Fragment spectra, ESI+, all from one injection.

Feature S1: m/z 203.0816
148.076 (39, C9H10NO+ (loss of C2HNO)), 160.076 (941, C10H10NO+ (loss of HNCO)), 175.087 (104, C10H11N2O+ (loss of CO)), 185.071 (20), 186.091 (111), 203.082 (999, C11H11N2O2+ (precursor))
Result: Composition C11H11N2O2+; not identified further. Class: Indoles and derivatives. Confidence 0.99. tR 6.1 min.

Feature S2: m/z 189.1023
70.066 (14), 112.076 (26, C6H10NO+ (loss of C5H3N)), 113.964 (25), 129.091 (44), 130.095 (83), 131.974 (13), 146.060 (12), 147.063 (21), 148.039 (9), 160.076 (437, C10H10NO+ (loss of CH3N)), 161.071 (36, C9H9N2O+ (loss of C2H4)), 162.092 (356, C10H12NO+ (loss of HCN)), 171.092 (12), 172.076 (92, C11H10NO+ (loss of NH3)), 174.079 (48, C10H10N2O+•), 189.102 (999, C11H13N2O+ (precursor))
Result: Composition C11H13N2O+; not identified further. Confidence 1.00. tR 6.2 min.

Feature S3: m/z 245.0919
185.071 (113, C11H9N2O+ (loss of C2H4O2)), 213.066 (53, C12H9N2O2+ (loss of CH4O)), 231.077 (213, C12H11N2O3+ (loss of CH2)), 245.092 (999, C13H13N2O3+ (precursor))
Result: Composition C13H13N2O3+; not identified further. May be an in-source fragment. Confidence 0.99. tR 6.2 min.

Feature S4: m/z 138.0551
55.935 (29), 65.039 (151, C5H5+ (loss of C2H3NO2)), 67.055 (999, C5H7+ (loss of C2HNO2)), 82.066 (28), 92.050 (54, C6H6N+ (loss of CH2O2)), 95.049 (156, C6H7O+ (loss of HNCO)), 96.045 (33), 96.089 (23), 110.060 (60, C6H8NO+ (loss of CO)), 114.971 (23), 120.044 (41, C7H6NO+ (loss of H2O)), 121.065 (24), 128.951 (30), 138.055 (997, C7H8NO2+ (precursor))
Result: Composition C7H8NO2+; not identified further. Confidence 1.00. tR 6.2 min.

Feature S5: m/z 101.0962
55.055 (742, C4H7+ (loss of C2H6O)), 57.071 (33), 59.050 (152, C3H7O+ (loss of C3H6)), 59.931 (39), 83.086 (999, C6H11+ (loss of H2O)), 101.096 (152, C6H13O+ (precursor))
Result: Likely formula C6H12O ([M+H]+, ion C6H13O+). Confidence 0.74. tR 6.2 min.

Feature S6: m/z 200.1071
59.047 (7), 117.959 (10), 128.951 (25), 135.946 (10), 144.081 (10), 145.065 (15, C10H9O+ (loss of C3H5N)), 145.102 (9), 146.060 (14, C9H8NO+ (loss of C4H6)), 150.935 (8), 154.065 (15, C11H8N+ (loss of C2H6O)), 154.086 (19), 157.089 (10), 158.060 (9), 158.073 (14), 158.097 (21, C11H12N+ (loss of C2H2O)), 158.962 (9), 159.068 (10), 168.081 (12), 170.060 (60, C11H8NO+ (loss of C2H6)), 171.068 (327, C11H9NO+•), 171.104 (11), 172.076 (24, C11H10NO+ (loss of C2H4)), 172.088 (19), 172.112 (36, C12H14N+ (loss of CO)), 173.096 (30, C12H13O+ (loss of HCN)), 182.097 (11), 183.080 (9), 184.075 (15, C12H10NO+ (loss of CH4)), 185.084 (330, C12H11NO+•), 196.233 (8), 198.092 (14), 200.107 (999, C13H14NO+ (precursor))
Result: Composition C13H14NO+; not identified further. Confidence 0.98. tR 6.3 min.

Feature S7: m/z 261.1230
70.066 (563, C4H8N+), 87.044 (21), 98.060 (57, C5H8NO+), 107.049 (128, C7H7O+), 136.076 (517, C8H10NO+), 147.044 (33, C9H7O2+), 154.074 (25), 155.082 (91, C7H11N2O2+), 160.076 (30), 174.079 (18), 175.087 (33), 176.071 (47), 233.129 (70, C13H17N2O2+ (loss of CO)), 243.113 (33), 244.097 (268), 261.123 (999, C14H17N2O3+ (precursor))
Result: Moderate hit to cyclo(tyrosyl-prolyl), O=C1C(Cc2ccc(O)cc2)N=C(O)C2CCCN12; C14H16N2O3 as [M+H]+. The formula is firmer than the structure. Compound class: Organic acids and derivatives > Carboxylic acids and derivatives. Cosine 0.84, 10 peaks. tR 6.3 min.

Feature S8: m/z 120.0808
53.039 (11), 78.931 (14), 78.997 (17), 91.054 (30, C7H7+ (loss of CH3N)), 92.050 (26, C6H6N+ (loss of C2H4)), 93.070 (101, C7H9+ (loss of HCN)), 97.008 (48), 102.013 (7), 103.054 (320, C8H7+ (loss of NH3)), 120.081 (999, C8H10N+ (precursor))
Result: Composition C8H10N+; not identified further. Class: Organonitrogen compounds. Confidence 1.00. tR 6.3 min.

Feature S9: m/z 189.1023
70.066 (12), 112.076 (25, C6H10NO+ (loss of C5H3N)), 113.964 (28), 122.969 (14), 131.974 (12), 146.054 (11), 146.060 (19, C9H8NO+ (loss of C2H5N)), 147.064 (14), 147.068 (12), 160.076 (455, C10H10NO+ (loss of CH3N)), 161.071 (16), 162.091 (326, C10H12NO+ (loss of HCN)), 171.092 (22, C11H11N2+ (loss of H2O)), 172.076 (128, C11H10NO+ (loss of NH3)), 174.079 (35), 189.102 (999, C11H13N2O+ (precursor))
Result: Composition C11H13N2O+; not identified further. Confidence 1.00. tR 6.3 min.

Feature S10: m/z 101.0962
53.003 (21), 55.055 (779, C4H7+ (loss of C2H6O)), 57.070 (33), 59.050 (90, C3H7O+ (loss of C3H6)), 59.931 (36), 83.086 (999, C6H11+ (loss of H2O)), 101.096 (166, C6H13O+ (precursor))
Result: Likely formula C6H12O ([M+H]+, ion C6H13O+). Confidence 0.74. tR 6.3 min.

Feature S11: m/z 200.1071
55.935 (23), 70.958 (12), 88.969 (22), 107.950 (19), 117.960 (69), 125.961 (9), 128.951 (166), 130.065 (12), 135.946 (50), 135.970 (18), 145.065 (12), 145.101 (11), 146.060 (14), 146.961 (54), 153.956 (12), 154.065 (13), 154.086 (12), 158.060 (12), 158.073 (9), 158.097 (9), 158.962 (47), 159.068 (13), 170.060 (61, C11H8NO+ (loss of C2H6)), 171.068 (303, C11H9NO+•), 171.104 (9), 172.076 (31, C11H10NO+ (loss of C2H4)), 172.088 (13), 172.112 (38, C12H14N+ (loss of CO)), 173.096 (32, C12H13O+ (loss of HCN)), 176.972 (14), 182.118 (14), 183.104 (9), 184.076 (24, C12H10NO+ (loss of CH4)), 185.084 (373, C12H11NO+•), 198.092 (11), 200.107 (999, C13H14NO+ (precursor))
Result: Composition C13H14NO+; not identified further. Confidence 0.98. tR 6.3 min.

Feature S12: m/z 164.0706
55.018 (114, C3H3O+), 82.014 (26), 100.025 (92), 110.060 (21), 118.035 (22), 122.060 (999, C7H8NO+ (loss of C2H2O)), 136.076 (112, C8H10NO+ (loss of CO)), 146.060 (486, C9H8NO+ (loss of H2O)), 164.071 (305, C9H10NO2+ (precursor))
Result: Likely formula C9H9NO2 ([M+H]+, ion C9H10NO2+). Confidence 0.80. tR 6.4 min.
Possible structures for C9H9NO2 [M+H]+ (probability): 0.06 7-Hydroxy-3,4-dihydrocarbostyril, O=C1CCc2ccc(O)cc2N1 | 0.03 O=C1CCc2cc(O)ccc2N1 | 0.03 O=C1CCc2cccc(O)c2N1 | 0.88 not listed

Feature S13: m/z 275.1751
128.107 (129, C7H14NO+), 148.076 (48, C9H10NO+), 160.076 (999, C10H10NO+), 189.102 (127, C11H13N2O+ (loss of C5H10O)), 208.883 (24), 226.894 (26), 252.873 (36), 275.175 (201, C16H23N2O2+ (precursor))
Result: Likely formula C16H22N2O2 ([M+H]+, ion C16H23N2O2+). Class: Indoles and derivatives. Confidence 0.96. tR 6.5 min.

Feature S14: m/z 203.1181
160.076 (78, C10H10NO+ (loss of C2H5N)), 174.079 (325, C10H10N2O+•), 174.091 (61, C11H12NO+ (loss of CH3N)), 175.087 (32), 186.092 (999, C12H12NO+ (loss of NH3)), 203.118 (737, C12H15N2O+ (precursor))
Result: Composition C12H15N2O+; not identified further. Confidence 0.99. tR 6.5 min.

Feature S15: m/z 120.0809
53.039 (7), 56.050 (16, C3H6N+ (loss of C5H4)), 60.987 (9), 65.039 (26, C5H5+ (loss of C3H5N)), 74.061 (26), 78.931 (34), 78.997 (40), 79.022 (7), 79.055 (7), 91.055 (37, C7H7+ (loss of CH3N)), 92.050 (126, C6H6N+ (loss of C2H4)), 93.070 (94, C7H9+ (loss of HCN)), 95.049 (6), 96.941 (23), 97.008 (171), 102.013 (20), 102.022 (7), 102.055 (7), 103.054 (311, C8H7+ (loss of NH3)), 118.065 (9), 120.081 (999, C8H10N+ (precursor))
Result: Composition C8H10N+; not identified further. Confidence 1.00. tR 6.5 min.

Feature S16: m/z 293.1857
128.107 (118, C7H14NO+), 146.118 (37), 148.076 (24), 160.076 (999, C10H10NO+), 189.102 (390, C11H13N2O+), 275.175 (189, C16H23N2O2+ (loss of H2O)), 293.186 (479, C16H25N2O3+ (precursor))
Result: Likely formula C16H24N2O3 ([M+H]+, ion C16H25N2O3+). Class: Indoles and derivatives. Confidence 0.98. tR 6.5 min.

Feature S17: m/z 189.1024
112.076 (19), 113.964 (33), 146.060 (32), 160.076 (887, C10H10NO+ (loss of CH3N)), 161.071 (95, C9H9N2O+ (loss of C2H4)), 162.091 (310, C10H12NO+ (loss of HCN)), 171.092 (23), 172.076 (99, C11H10NO+ (loss of NH3)), 174.079 (42), 189.102 (999, C11H13N2O+ (precursor))
Result: Composition C11H13N2O+; not identified further. Confidence 1.00. tR 6.5 min.

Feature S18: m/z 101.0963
55.055 (814, C4H7+ (loss of C2H6O)), 57.070 (36), 59.050 (92, C3H7O+ (loss of C3H6)), 59.931 (42), 83.086 (999, C6H11+ (loss of H2O)), 101.096 (164, C6H13O+ (precursor))
Result: Likely formula C6H12O ([M+H]+, ion C6H13O+). Confidence 0.74. tR 6.5 min.

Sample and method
Species: Caenorhabditis elegans
Acquired on: Q Exactive HF
Method: positive mode, MS2 top10
Strain: N2 (wild type)
Genotype: wild type
Material: worm body (endo-metabolome)
Data set: Serotonin biosynthesis and metabolism in C. elegans
